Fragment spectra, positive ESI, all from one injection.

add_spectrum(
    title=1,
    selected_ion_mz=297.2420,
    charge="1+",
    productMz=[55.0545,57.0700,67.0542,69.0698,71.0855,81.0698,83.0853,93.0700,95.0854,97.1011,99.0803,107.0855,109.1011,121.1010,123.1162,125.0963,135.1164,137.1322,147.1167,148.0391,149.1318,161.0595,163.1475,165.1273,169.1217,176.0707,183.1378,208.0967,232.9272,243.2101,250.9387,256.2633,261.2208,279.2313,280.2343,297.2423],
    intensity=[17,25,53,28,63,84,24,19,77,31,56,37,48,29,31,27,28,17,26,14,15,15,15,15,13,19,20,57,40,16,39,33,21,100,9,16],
    annotation=["C4H7+","C4H9+","C5H7+","C5H9+","C5H11+","C6H9+","C6H11+","C7H9+","C7H11+","C7H13+","C6H11O+ (C12H22O2 lost)","C8H11+ (C10H22O3 lost)","C8H13+ (C10H20O3 lost)","","C9H15+ (C9H18O3 lost)","C8H13O+ (C10H20O2 lost)","C10H15+ (C8H18O3 lost)","C10H17+ (C8H16O3 lost)","C11H15+ (C7H18O3 lost)","","C11H17+ (C7H16O3 lost)","","C12H19+ (C6H14O3 lost)","C11H17O+ (C7H16O2 lost)","C10H17O2+ (C8H16O lost)","","C11H19O2+ (C7H14O lost)","","","C18H27+ (3 H2O lost)","","","C18H29O+ (2 H2O lost)","C18H31O2+ (H2O lost)","","precursor"]
)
Composition C18H33O3+; not identified further. Estimated probability 1.00. Retention time: 1.1 min.

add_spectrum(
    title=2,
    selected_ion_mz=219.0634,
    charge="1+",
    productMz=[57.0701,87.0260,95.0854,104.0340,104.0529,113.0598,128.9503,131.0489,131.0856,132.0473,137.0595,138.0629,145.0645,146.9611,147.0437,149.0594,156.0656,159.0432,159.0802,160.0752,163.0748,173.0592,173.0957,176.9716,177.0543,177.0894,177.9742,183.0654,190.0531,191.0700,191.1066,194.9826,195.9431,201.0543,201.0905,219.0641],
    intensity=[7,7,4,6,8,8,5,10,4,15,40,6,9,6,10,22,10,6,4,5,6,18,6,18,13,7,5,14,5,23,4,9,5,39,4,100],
    annotation=["","","","","","","","C9H7O+ (C3H4O3 lost)","C10H11+ (C2O4 lost)","","C8H9O2+ (C4H2O2 lost)","","C10H9O+ (C2H2O3 lost)","","C9H7O2+ (C3H4O2 lost)","C9H9O2+ (C3H2O2 lost)","","C10H7O2+ (C2H4O2 lost)","","","C10H11O2+ (C2O2 lost)","C11H9O2+ (CH2O2 lost)","","","C10H9O3+ (C2H2O lost)","","","","","C11H11O3+ (CO lost)","","","","C12H9O3+ (H2O lost)","","precursor"]
)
Composition C12H11O4+; not identified further. Estimated probability 0.91. Retention time: 1.0 min.

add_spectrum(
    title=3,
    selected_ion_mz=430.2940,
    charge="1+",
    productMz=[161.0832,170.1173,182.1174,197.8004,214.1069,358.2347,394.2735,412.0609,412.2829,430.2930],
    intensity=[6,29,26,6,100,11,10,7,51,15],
    annotation=["","C9H16NO2+","C10H16NO2+","","C10H16NO4+","","C26H36NO2+ (2 H2O lost)","","C26H38NO3+ (H2O lost)","precursor"]
)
C26H39NO4, [M+H]+: c1(O)c(C(=O)C2C3C(C)CC(C)CC3C=CC2C2(C)OC2C)c(O)n(C)c1C(C)CC or an isomer (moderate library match). Retention time: 1.1 min.

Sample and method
Species: Alternaria
Instrument: Q Exactive
Preparation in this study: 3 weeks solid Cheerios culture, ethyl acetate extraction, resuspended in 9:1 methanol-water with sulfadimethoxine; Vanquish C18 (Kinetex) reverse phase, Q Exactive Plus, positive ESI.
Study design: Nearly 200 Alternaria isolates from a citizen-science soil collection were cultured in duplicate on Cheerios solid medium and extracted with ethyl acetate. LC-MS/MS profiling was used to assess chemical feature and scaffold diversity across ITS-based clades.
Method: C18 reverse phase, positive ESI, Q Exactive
Time: 3 weeks
Extract: ethyl acetate
Material: fungal culture extract
Project: Chemical and Genetic Fungal Diversity
Keywords: LCMS, ALTERNARIA
